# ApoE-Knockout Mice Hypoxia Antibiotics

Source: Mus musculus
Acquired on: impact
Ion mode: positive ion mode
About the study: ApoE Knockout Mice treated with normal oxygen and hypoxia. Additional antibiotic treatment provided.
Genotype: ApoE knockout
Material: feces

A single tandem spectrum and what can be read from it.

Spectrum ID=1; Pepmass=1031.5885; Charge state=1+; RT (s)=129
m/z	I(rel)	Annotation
126.021	311	C2H8NO3S+
319.238	39
335.237	51
337.252	109
338.257	32
353.247	56
355.262	74	C24H35O2+
356.260	30
371.261	33
373.268	34
460.247	61	C29H34NO4+
461.251	33
462.266	362	C26H40NO4S+
463.269	124
464.270	46
478.259	171
479.265	53
480.276	1000
481.278	245
482.276	89
496.271	377
497.272	97
498.286	140
499.286	36
514.281	41
1031.580	31	C52H91N2O14S2+ (precursor)
Call: Best ion formula, uncertain: C52H91N2O14S2+. Estimated probability 0.69.
